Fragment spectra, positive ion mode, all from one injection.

{"title": 1, "pepmass": 828.4743, "chargeState": "1+", "Mz": [83.0498, 85.0654, 88.0762, 109.0652, 110.0684, 116.0709, 144.0809, 145.0846, 156.1023, 174.1126, 229.1438, 281.1653, 282.1685, 341.1877, 342.1898, 497.2602, 556.2812, 557.2843, 558.2869, 766.3881, 767.3938, 826.4083], "ab": [25, 10, 7, 100, 6, 4, 16, 7, 4, 40, 7, 7, 7, 7, 6, 4, 7, 18, 9, 7, 8, 11], "ann": ["C5H7O+", "C5H9O+", "C4H10NO+", "C7H9O+", "", "C5H10NO2+", "", "", "C8H14NO2+", "C8H16NO3+", "C12H21O4+", "", "", "", "", "", "", "", "", "", "", ""]}
ID: C42H69NO15, [M+H]+: josamycin or an isomer (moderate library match). COC1C(OC(C)=O)CC(=O)OC(C)CC=CC=CC(O)C(C)CC(CC=O)C1OC1OC(C)C(OC2CC(C)(O)C(OC(=O)CC(C)C)C(C)O2)C(N(C)C)C1O. It comes off at 6.7 min.

{"title": 2, "pepmass": 850.4572, "chargeState": "1+", "Mz": [83.0499, 85.0655, 88.0762, 109.0650, 114.0913, 174.1116, 218.9588, 251.1247, 308.9802, 371.1823, 431.2035, 449.2124, 542.8314, 559.8204, 562.3000, 604.3087, 622.3191, 623.3256, 708.4612, 745.3871, 790.4310, 850.4572], "ab": [8, 6, 5, 25, 5, 6, 12, 5, 4, 6, 15, 17, 4, 5, 13, 9, 17, 7, 5, 5, 8, 100], "ann": ["C5H7O+", "C5H9O+", "", "C7H9O+", "C6H12NO+", "", "", "", "", "", "C22H32NaO7+", "C31H29O3+", "", "", "C28H45NNaO9+", "C30H47NNaO10+", "C30H49NNaO11+", "", "", "", "", "precursor"]}
ID: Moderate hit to josamycin, COC1C(OC(C)=O)CC(=O)OC(C)CC=CC=CC(O)C(C)CC(CC=O)C1OC1OC(C)C(OC2CC(C)(O)C(OC(=O)CC(C)C)C(C)O2)C(N(C)C)C1O; C42H69NO15 as [M+Na]+. The formula is firmer than the structure. It comes off at 6.5 min.

{"title": 3, "pepmass": 842.4903, "chargeState": "1+", "Mz": [71.0498, 74.0972, 79.0549, 81.0703, 83.0497, 84.0533, 85.0287, 85.0654, 88.0761, 99.0921, 101.1075, 109.0650, 110.0680, 114.0543, 116.0706, 127.0755, 128.0788, 156.1018, 174.1125, 275.2804, 538.0010, 585.7510], "ab": [3, 3, 4, 10, 75, 4, 5, 3, 6, 5, 5, 34, 3, 3, 3, 100, 5, 3, 24, 3, 3, 3], "ann": ["", "", "C6H7+", "C6H9+", "C5H7O+", "", "C4H5O2+", "", "C4H10NO+", "", "", "C7H9O+", "", "", "", "C7H11O2+", "", "", "C8H16NO3+", "", "", ""]}
ID: Likely formula C43H71NO15 ([M+H]+, ion C43H72NO15+). It comes off at 6.8 min.
Candidates for C43H71NO15 [M+H]+, with the chance of each: CCC(=O)OC1CC(=O)OC(C)CC=CC=CC(O)C(C)CC(CC=O)C(OC2OC(C)C(OC3CC(C)(O)C(OC(=O)CC(C)C)C(C)O3)C(N(C)C)C2O)C1OC 16% | CCC(=O)OC1CC(=O)OC(C)CC(O)=CC=CCC(C)CC(CC=O)C(OC2OC(C)C(OC3CC(C)(O)C(OC(=O)CC(C)C)C(C)O3)C(N(C)C)C2O)C1OC 5% | not listed 79%

{"title": 4, "pepmass": 337.1914, "chargeState": "1+", "Mz": [59.0498, 69.0705, 74.0973, 93.0705, 101.0601, 133.0643, 144.0810, 145.0847, 165.0909, 173.1073, 181.8387, 288.7181, 305.1646, 337.1916], "ab": [5, 3, 19, 24, 4, 4, 100, 9, 9, 10, 4, 4, 7, 15], "ann": ["", "", "", "C7H9+", "", "", "C10H10N+", "", "C10H13O2+", "C11H13N2+", "", "", "", "precursor"]}
ID: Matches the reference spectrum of Catharanthine. Formula C21H24N2O2, ion [M+H]+, structure CCC1=CC2CN3CCc4c([nH]c5ccccc45)C(C(=O)OC)(C2)C13. It comes off at 6.4 min.

{"title": 5, "pepmass": 786.4647, "chargeState": "1+", "Mz": [57.0708, 69.0340, 71.0863, 81.0702, 83.0497, 85.0288, 85.0654, 87.0447, 88.0761, 95.0497, 98.0968, 99.0808, 109.0652, 110.0687, 114.0911, 116.0708, 127.0756, 132.1022, 156.1026, 174.1126, 175.1158, 229.1437], "ab": [5, 3, 3, 4, 27, 4, 9, 2, 12, 24, 4, 4, 100, 5, 4, 5, 2, 5, 5, 52, 6, 8], "ann": ["C4H9+ (*CC(C)C)", "", "", "C6H9+", "C5H7O+", "", "C5H9O+ (*C(=O)CC(C)C)", "C4H7O2+", "C4H10NO+", "", "C6H12N+", "", "C7H9O+", "", "C6H12NO+", "C5H10NO2+", "C7H11O2+", "C6H14NO2+", "C8H14NO2+", "C8H16NO3+", "", "C12H21O4+ (*C1CC(C)(O)C(OC(=O)CC(C)C)C(C)O1)"]}
ID: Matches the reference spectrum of Turimycin H-5. Formula C40H67NO14, ion [M+H]+, structure COC1C(O)CC(=O)OC(C)CC=CC=CC(O)C(C)CC(CC=O)C1OC1OC(C)C(OC2CC(C)(O)C(OC(=O)CC(C)C)C(C)O2)C(N(C)C)C1O. It comes off at 6.7 min.

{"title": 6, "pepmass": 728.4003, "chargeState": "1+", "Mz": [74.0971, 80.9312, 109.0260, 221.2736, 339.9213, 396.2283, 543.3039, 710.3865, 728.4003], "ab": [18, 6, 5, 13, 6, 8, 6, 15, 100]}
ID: Not annotated. It comes off at 6.5 min.

{"title": 7, "pepmass": 337.1910, "chargeState": "1+", "Mz": [59.0499, 67.0481, 74.0971, 93.0702, 144.0808, 145.0843, 165.0914, 170.0967, 173.1076, 246.7560, 303.3286, 305.1653, 337.1935], "ab": [5, 3, 15, 20, 100, 8, 14, 4, 7, 4, 11, 6, 13], "ann": ["", "", "", "C7H9+", "C10H10N+", "", "C10H13O2+", "", "C11H13N2+", "", "", "", "precursor"]}
ID: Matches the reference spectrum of Catharanthine. Formula C21H24N2O2, ion [M+H]+, structure CCC1=CC2CN3CCc4c([nH]c5ccccc45)C(C(=O)OC)(C2)C13. It comes off at 6.3 min.

{"title": 8, "pepmass": 844.4695, "chargeState": "1+", "Mz": [73.0296, 81.0706, 83.0497, 87.0444, 88.0763, 98.0967, 101.0238, 109.0652, 110.0682, 116.0707, 127.0756, 132.1016, 143.0699, 156.1020, 159.9981, 174.1125, 175.1164, 243.1216, 329.0135, 346.3029, 377.7521, 497.3627], "ab": [2, 5, 24, 4, 9, 4, 40, 100, 4, 3, 20, 3, 8, 7, 13, 54, 4, 4, 3, 2, 2, 2], "ann": ["", "C6H9+", "C5H7O+", "", "C4H10NO+", "C6H12N+", "C4H5O3+", "C7H9O+", "", "", "C7H11O2+", "", "C7H11O3+", "C8H14NO2+", "", "C8H16NO3+", "", "", "", "", "", ""]}
ID: Ion formula C42H70NO16+; adduct and structure open. It comes off at 6.3 min.

{"title": 9, "pepmass": 770.4330, "chargeState": "1+", "Mz": [71.0498, 74.0970, 79.0549, 81.0341, 81.0705, 83.0497, 85.0653, 87.0446, 88.0762, 98.0969, 109.0652, 110.0686, 114.0917, 116.0708, 127.0756, 132.1020, 151.0760, 156.1018, 171.1020, 174.1127, 175.1160, 215.1279], "ab": [8, 2, 2, 1, 3, 25, 1, 2, 7, 3, 100, 5, 1, 4, 2, 3, 1, 4, 2, 36, 2, 6], "ann": ["C4H7O+", "", "C6H7+", "C5H5O+", "C6H9+", "C5H7O+", "C5H9O+", "C4H7O2+", "C4H10NO+", "C6H12N+", "C7H9O+", "", "C6H12NO+", "C5H10NO2+", "C7H11O2+", "C6H14NO2+", "", "C8H14NO2+", "C9H15O3+", "C8H16NO3+", "", "C11H19O4+"]}
ID: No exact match. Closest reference: a known compound, COC1C(O)CC(=O)OC(C)C=CC=CCC(=O)C(C)CC(CC=O)C1OC1OC(C)C(OC2CC(C)(O)C(OC(=O)CC(C)C)C(C)O2)C(N(C)C)C1O ([M+H]+ 784.4478), shifted by -14.0157 (-CH2). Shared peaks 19, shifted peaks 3. So [M+H]+ of C39H63NO14. Most simply one CH2 fewer (demethylated form or lower homolog), position undetermined. It comes off at 6.3 min.

{"title": 10, "pepmass": 292.2062, "chargeState": "1+", "Mz": [74.0968, 91.0543, 93.0704, 94.0734, 101.0599, 105.0703, 124.0758, 141.0700, 142.0735, 149.0235, 154.8365, 170.0969, 199.0860, 205.1014, 223.8640, 226.8933, 253.8624, 292.2077], "ab": [4, 2, 10, 1, 2, 2, 2, 100, 10, 3, 1, 2, 1, 2, 3, 2, 2, 7], "ann": ["", "", "C7H9+", "", "", "", "", "C11H9+", "", "", "", "", "", "", "", "", "", "precursor"]}
ID: Ion formula C21H26N+; adduct and structure open. It comes off at 6.4 min.

{"title": 11, "pepmass": 772.4487, "chargeState": "1+", "Mz": [58.0658, 71.0498, 74.0971, 79.0550, 81.0705, 83.0498, 84.0531, 87.0447, 88.0764, 98.0968, 109.0652, 110.0685, 114.0919, 116.0709, 127.0759, 132.1022, 156.1021, 171.1016, 174.1126, 175.1159, 215.1283, 772.4433], "ab": [2, 8, 2, 2, 3, 25, 1, 1, 7, 3, 100, 6, 2, 4, 1, 3, 5, 2, 40, 4, 7, 1], "ann": ["C3H8N+", "C4H7O+", "", "C6H7+", "C6H9+", "C5H7O+", "", "C4H7O2+", "C4H10NO+", "C6H12N+", "C7H9O+", "", "C6H12NO+", "C5H10NO2+", "C7H11O2+", "C6H14NO2+", "C8H14NO2+", "C9H15O3+", "C8H16NO3+", "", "C11H19O4+", "precursor"]}
ID: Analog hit: Turimycin H-5 | COC1C(O)CC(=O)OC(C)CC=CC=CC(O)C(C)CC(CC=O)C1OC1OC(C)C(OC2CC(C)(O)C(OC(=O)CC(C)C)C(C)O2)C(N(C)C)C1O | [M+H]+ | delta -14.0157 | -CH2. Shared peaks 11, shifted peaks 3. So [M+H]+ of C39H65NO14. Reads as one CH2 fewer (demethylated form or lower homolog). It comes off at 6.5 min.

{"title": 12, "pepmass": 786.4644, "chargeState": "1+", "Mz": [57.0706, 79.0548, 81.0705, 83.0497, 84.0814, 85.0654, 87.0445, 88.0763, 98.0968, 100.0761, 109.0652, 110.0686, 114.0915, 116.0711, 127.0756, 132.1023, 156.1021, 174.1126, 175.1161, 185.1173, 229.1437, 558.3302], "ab": [6, 2, 3, 24, 1, 11, 1, 7, 3, 2, 100, 6, 2, 3, 2, 3, 4, 36, 3, 2, 8, 2], "ann": ["C4H9+ (*CC(C)C)", "C6H7+", "C6H9+", "C5H7O+", "C5H10N+", "C5H9O+ (*C(=O)CC(C)C)", "C4H7O2+", "C4H10NO+", "C6H12N+", "C5H10NO+", "C7H9O+", "", "C6H12NO+", "C5H10NO2+", "C7H11O2+", "C6H14NO2+", "C8H14NO2+", "C8H16NO3+", "", "C10H17O3+", "C12H21O4+ (*C1CC(C)(O)C(OC(=O)CC(C)C)C(C)O1)", ""]}
ID: [M+H]+ of Turimycin H-5 (C40H67NO14); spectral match. COC1C(O)CC(=O)OC(C)CC=CC=CC(O)C(C)CC(CC=O)C1OC1OC(C)C(OC2CC(C)(O)C(OC(=O)CC(C)C)C(C)O2)C(N(C)C)C1O. It comes off at 6.5 min.

{"title": 13, "pepmass": 292.2059, "chargeState": "1+", "Mz": [79.0549, 91.0547, 93.0704, 105.0703, 141.0700, 142.0734, 170.0964, 292.2060], "ab": [2, 2, 12, 2, 100, 11, 2, 3], "ann": ["", "", "C7H9+", "", "C11H9+", "", "", "precursor"]}
ID: Ion formula C21H26N+; adduct and structure open. It comes off at 6.7 min.

{"title": 14, "pepmass": 828.4753, "chargeState": "1+", "Mz": [58.0658, 70.0655, 81.0703, 83.0497, 84.0813, 85.0654, 86.0605, 87.0446, 88.0762, 98.0967, 109.0651, 110.0686, 114.0551, 114.0915, 116.0709, 127.0754, 130.0865, 154.1231, 156.1020, 174.1125, 175.1155, 229.1431], "ab": [3, 2, 4, 27, 2, 8, 3, 2, 10, 5, 100, 6, 6, 2, 5, 3, 2, 3, 6, 40, 3, 7], "ann": ["", "", "C6H9+", "C5H7O+", "C5H10N+", "C5H9O+ (*C(=O)CC(C)C)", "", "C4H7O2+", "C4H10NO+", "C6H12N+", "C7H9O+", "", "", "C6H12NO+", "C5H10NO2+", "C7H11O2+", "", "", "C8H14NO2+", "C8H16NO3+", "", "C12H21O4+ (*C1CC(C)(O)C(OC(=O)CC(C)C)C(C)O1)"]}
ID: Level 2: josamycin | C42H69NO15 | [M+H]+ | COC1C(OC(C)=O)CC(=O)OC(C)CC=CC=CC(O)C(C)CC(CC=O)C1OC1OC(C)C(OC2CC(C)(O)C(OC(=O)CC(C)C)C(C)O2)C(N(C)C)C1O. It comes off at 6.5 min.

{"title": 15, "pepmass": 800.4799, "chargeState": "1+", "Mz": [71.0861, 79.0547, 81.0341, 81.0704, 83.0497, 87.0444, 88.0762, 98.0971, 99.0808, 100.0760, 109.0652, 110.0684, 114.0914, 116.0710, 127.0758, 132.1026, 156.1015, 174.1126, 175.1159, 199.1340, 243.1596, 303.3169], "ab": [4, 1, 1, 8, 22, 2, 7, 3, 10, 2, 100, 5, 2, 4, 2, 3, 5, 37, 2, 2, 6, 1], "ann": ["C5H11+", "C6H7+", "C5H5O+", "C6H9+", "C5H7O+", "C4H7O2+", "C4H10NO+", "C6H12N+", "C6H11O+", "C5H10NO+", "C7H9O+", "", "C6H12NO+", "C5H10NO2+", "C7H11O2+", "C6H14NO2+", "C8H14NO2+", "C8H16NO3+", "", "C11H19O3+", "C13H23O4+", ""]}
ID: Level 3: related to the [M+H]+ ion of Turimycin H-5, COC1C(O)CC(=O)OC(C)CC=CC=CC(O)C(C)CC(CC=O)C1OC1OC(C)C(OC2CC(C)(O)C(OC(=O)CC(C)C)C(C)O2)C(N(C)C)C1O, with +CH2 (+14.0157 Da). (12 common, 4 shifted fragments) Formula C41H69NO14, [M+H]+. Probably one more CH2 (methylated form or homolog); the site is not known. It comes off at 6.7 min.

{"title": 16, "pepmass": 804.4753, "chargeState": "1+", "Mz": [57.0708, 58.0660, 81.0703, 83.0497, 85.0653, 88.0761, 98.0974, 100.0759, 109.0652, 110.0686, 116.0720, 132.1019, 156.1020, 174.1124, 229.1431, 431.6823], "ab": [5, 3, 3, 28, 11, 8, 4, 4, 100, 7, 4, 8, 6, 43, 7, 3], "ann": ["C4H9+", "", "", "C5H7O+", "C5H9O+", "C4H10NO+", "", "", "C7H9O+", "", "", "C6H14NO2+", "C8H14NO2+", "C8H16NO3+", "C12H21O4+", ""]}
ID: Likely formula C40H69NO15 ([M+H]+, ion C40H70NO15+). It comes off at 6.5 min.
Candidates for C40H69NO15 [M+H]+, with the chance of each: COC1C(OC(C)=O)CC(=O)OC(C)CCCC(O)C(C)CC(CC=O)C1OC1OC(C)C(OC2CC(C)(O)C(OC(=O)CC(C)C)C(C)O2)C(N(C)C)C1O 7% | COC(C(O)CC(=O)O)C(OC1OC(C)C(OC2CC(C)(O)C(OC(=O)CC(C)C)C(C)O2)C(N(C)C)C1O)C(CC=O)CC(C)C(O)C=CC=CCC(C)O (in silico) 6% | not listed 87%

{"title": 17, "pepmass": 786.4641, "chargeState": "1+", "Mz": [64.9152, 71.9473, 74.0604, 83.0498, 85.0652, 88.0763, 95.0498, 98.0971, 100.0764, 109.0652, 110.0688, 113.0602, 132.1019, 160.0973, 165.9733, 174.1125, 229.1442, 303.3045, 303.3394, 368.0359, 563.9856, 627.7699], "ab": [4, 4, 5, 29, 9, 8, 14, 6, 4, 100, 5, 6, 5, 9, 4, 43, 9, 5, 10, 5, 4, 4], "ann": ["", "", "", "C5H7O+", "C5H9O+", "C4H10NO+", "", "C6H12N+", "C5H10NO+", "C7H9O+", "", "", "C6H14NO2+", "", "", "C8H16NO3+", "C12H21O4+", "", "", "", "", ""]}
ID: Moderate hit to Turimycin H-5, COC1C(O)CC(=O)OC(C)CC=CC=CC(O)C(C)CC(CC=O)C1OC1OC(C)C(OC2CC(C)(O)C(OC(=O)CC(C)C)C(C)O2)C(N(C)C)C1O; C40H67NO14 as [M+H]+. The formula is firmer than the structure. It comes off at 6.6 min.

{"title": 18, "pepmass": 292.2059, "chargeState": "1+", "Mz": [79.0548, 91.0548, 93.0704, 105.0703, 121.1014, 141.0699, 142.0733, 170.0966, 292.2060], "ab": [2, 2, 11, 2, 1, 100, 11, 2, 3], "ann": ["C6H7+", "C7H7+ benzyl/tropylium", "C7H9+", "C8H9+", "C9H13+ (*CC=CC#CC(C)(C)C)", "C11H9+ (*Cc1cccc2ccccc12)", "", "C12H12N+ (*N(C)Cc1cccc2ccccc12)", "precursor"]}
ID: Terbinafine, C21H25N, [M+H]+, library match (level 2). SMILES CN(CC=CC#CC(C)(C)C)Cc1cccc2ccccc12. It comes off at 6.8 min.

{"title": 19, "pepmass": 786.4640, "chargeState": "1+", "Mz": [57.0706, 58.0658, 79.0549, 81.0705, 83.0497, 84.0814, 85.0654, 87.0446, 88.0762, 98.0969, 100.0762, 109.0652, 110.0686, 114.0916, 116.0710, 127.0756, 132.1021, 156.1021, 174.1126, 175.1160, 185.1172, 229.1436], "ab": [7, 2, 2, 3, 25, 2, 11, 2, 7, 4, 2, 100, 6, 2, 4, 1, 3, 5, 43, 3, 2, 8], "ann": ["C4H9+ (*CC(C)C)", "C3H8N+", "C6H7+", "C6H9+", "C5H7O+", "C5H10N+", "C5H9O+ (*C(=O)CC(C)C)", "C4H7O2+", "C4H10NO+", "C6H12N+", "C5H10NO+", "C7H9O+", "", "C6H12NO+", "C5H10NO2+", "C7H11O2+", "C6H14NO2+", "C8H14NO2+", "C8H16NO3+", "", "C10H17O3+", "C12H21O4+ (*C1CC(C)(O)C(OC(=O)CC(C)C)C(C)O1)"]}
ID: C40H67NO14, seen as [M+H]+. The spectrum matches Turimycin H-5, COC1C(O)CC(=O)OC(C)CC=CC=CC(O)C(C)CC(CC=O)C1OC1OC(C)C(OC2CC(C)(O)C(OC(=O)CC(C)C)C(C)O2)C(N(C)C)C1O (MSI level 2). It comes off at 6.4 min.

{"title": 20, "pepmass": 772.4489, "chargeState": "1+", "Mz": [58.0658, 71.0498, 74.0971, 79.0547, 81.0342, 81.0705, 83.0497, 84.0530, 87.0446, 88.0762, 98.0967, 100.0762, 109.0652, 110.0685, 114.0913, 116.0707, 132.1021, 156.1019, 171.1017, 174.1126, 175.1160, 215.1283], "ab": [2, 8, 1, 2, 1, 3, 24, 2, 2, 7, 3, 1, 100, 10, 2, 4, 3, 4, 2, 36, 4, 6], "ann": ["C3H8N+", "C4H7O+", "", "C6H7+", "C5H5O+", "C6H9+", "C5H7O+", "", "C4H7O2+", "C4H10NO+", "C6H12N+", "C5H10NO+", "C7H9O+", "", "C6H12NO+", "C5H10NO2+", "C6H14NO2+", "C8H14NO2+", "C9H15O3+", "C8H16NO3+", "", "C11H19O4+"]}
ID: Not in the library, but it fragments like Turimycin H-5 (COC1C(O)CC(=O)OC(C)CC=CC=CC(O)C(C)CC(CC=O)C1OC1OC(C)C(OC2CC(C)(O)C(OC(=O)CC(C)C)C(C)O2)C(N(C)C)C1O) offset by -14.0157 = -CH2. (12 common, 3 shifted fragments) Ion C39H66NO14+, neutral C39H65NO14. Most simply one CH2 fewer (demethylated form or lower homolog), position undetermined. The link is tentative. It comes off at 6.3 min.

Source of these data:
Mass spectrometer: Q Exactive HF
Preparation in this study: Commercial natural product pool at 5 ug/mL; Q Exactive HF LC-MS/MS in DDA mode with varied acquisition parameters.
Study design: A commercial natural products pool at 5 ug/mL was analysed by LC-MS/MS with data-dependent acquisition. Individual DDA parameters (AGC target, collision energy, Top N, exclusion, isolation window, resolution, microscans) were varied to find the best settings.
Sample metadata: dose: 5 ug/mL; material: commercial natural products pool; method: DDA, isolation window setting 4
Dataset: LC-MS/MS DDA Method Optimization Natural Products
